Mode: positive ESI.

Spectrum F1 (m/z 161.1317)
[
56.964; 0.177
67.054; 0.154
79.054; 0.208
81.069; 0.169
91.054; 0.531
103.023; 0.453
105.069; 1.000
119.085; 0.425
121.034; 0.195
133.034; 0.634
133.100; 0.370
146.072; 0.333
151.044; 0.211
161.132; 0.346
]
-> Composition C12H17+; not identified further. It comes off at 170 s.
Peak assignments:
- 67.054 = C5H7+ (loss of C7H10)
- 79.054 = C6H7+ (loss of C6H10)
- 81.069 = C6H9+ (loss of C6H8)
- 91.054 = C7H7+ (loss of C5H10)
- 105.069 = C8H9+ (loss of C4H8)
- 119.085 = C9H11+ (loss of C3H6)
- 133.100 = C10H13+ (loss of C2H4)
- 161.132 = C12H17+ precursor

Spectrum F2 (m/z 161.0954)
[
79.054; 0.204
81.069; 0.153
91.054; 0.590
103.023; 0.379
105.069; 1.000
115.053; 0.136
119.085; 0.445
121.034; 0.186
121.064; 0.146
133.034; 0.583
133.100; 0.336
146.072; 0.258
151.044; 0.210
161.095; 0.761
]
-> Composition C11H13O+; not identified further. It comes off at 172 s.
Peak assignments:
- 79.054 = C6H7+ (loss of C5H6O)
- 81.069 = C6H9+ (loss of C5H4O)
- 91.054 = C7H7+ (loss of C4H6O)
- 105.069 = C8H9+ (loss of C3H4O)
- 115.053 = C9H7+ (loss of C2H6O)
- 119.085 = C9H11+ (loss of C2H2O)
- 121.064 = C8H9O+ (loss of C3H4)
- 133.100 = C10H13+ (loss of CO)
- 146.072 = C10H10O+•
- 161.095 = C11H13O+ precursor

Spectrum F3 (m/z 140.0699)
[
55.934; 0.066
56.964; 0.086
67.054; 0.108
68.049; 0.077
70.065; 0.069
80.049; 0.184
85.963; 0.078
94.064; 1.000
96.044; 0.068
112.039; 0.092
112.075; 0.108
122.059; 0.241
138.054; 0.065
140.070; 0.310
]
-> Composition C7H10NO2+; not identified further. It comes off at 170 s.
Peak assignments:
- 67.054 = C5H7+ (loss of C2H3NO2)
- 68.049 = C4H6N+ (loss of C3H4O2)
- 70.065 = C4H8N+ (loss of C3H2O2)
- 80.049 = C5H6N+ (loss of C2H4O2)
- 94.064 = C6H8N+ (loss of CH2O2)
- 96.044 = C5H6NO+ (loss of C2H4O)
- 112.039 = C5H6NO2+ (loss of C2H4)
- 112.075 = C6H10NO+ (loss of CO)
- 122.059 = C7H8NO+ (loss of H2O)
- 140.070 = C7H10NO2+ precursor
Chance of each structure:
- deferiprone, Cc1c(O)c(=O)ccn1C as [M+H]+, p=7%
- 5-(hydroxymethyl)-1-methylpyrrole-2-carbaldehyde, Cn1c(C=O)ccc1CO as [M+H]+, p=6%
- 1,4-dimethylpyridin-1-ium-2,3-diol, Cc1cc[n+](C)c(O)c1O as [M+H]+, p=3%
- something else, p=84%

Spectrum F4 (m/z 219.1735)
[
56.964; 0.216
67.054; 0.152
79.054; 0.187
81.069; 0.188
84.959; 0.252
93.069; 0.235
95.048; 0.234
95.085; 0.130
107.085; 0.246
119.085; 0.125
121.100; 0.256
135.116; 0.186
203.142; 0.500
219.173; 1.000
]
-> Composition C15H23O+; not identified further. It comes off at 170 s.
Peak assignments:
- 67.054 = C5H7+
- 79.054 = C6H7+
- 81.069 = C6H9+
- 93.069 = C7H9+
- 95.048 = C6H7O+
- 95.085 = C7H11+
- 107.085 = C8H11+
- 119.085 = C9H11+
- 121.100 = C9H13+ (loss of C6H10O)
- 135.116 = C10H15+ (loss of C5H8O)
- 203.142 = C14H19O+ (loss of CH4)
- 219.173 = C15H23O+ precursor
Chance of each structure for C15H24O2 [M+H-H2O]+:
- 3,5-Di-tert-butyl-4-hydroxybenzyl alcohol, CC(C)(C)c1cc(CO)cc(C(C)(C)C)c1O, p=28%
- something else, p=72%

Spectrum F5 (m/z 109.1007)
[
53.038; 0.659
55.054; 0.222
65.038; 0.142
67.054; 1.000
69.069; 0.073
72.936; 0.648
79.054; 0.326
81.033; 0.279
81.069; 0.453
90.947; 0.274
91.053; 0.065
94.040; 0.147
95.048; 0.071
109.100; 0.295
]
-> Composition C8H13+; not identified further. It comes off at 171 s.
Peak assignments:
- 53.038 = C4H5+ (loss of C4H8)
- 55.054 = C4H7+ (loss of C4H6)
- 65.038 = C5H5+ (loss of C3H8)
- 67.054 = C5H7+ (loss of C3H6)
- 69.069 = C5H9+ (loss of C3H4)
- 79.054 = C6H7+ (loss of C2H6)
- 81.069 = C6H9+ (loss of C2H4)
- 109.100 = C8H13+ precursor

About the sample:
MS platform: Orbitrap Fusion Lumos
Study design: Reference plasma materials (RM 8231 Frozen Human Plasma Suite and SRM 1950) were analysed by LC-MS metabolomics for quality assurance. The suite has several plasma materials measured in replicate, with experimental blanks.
Method: C18 HSS T3, positive mode
Run type: blank
Study: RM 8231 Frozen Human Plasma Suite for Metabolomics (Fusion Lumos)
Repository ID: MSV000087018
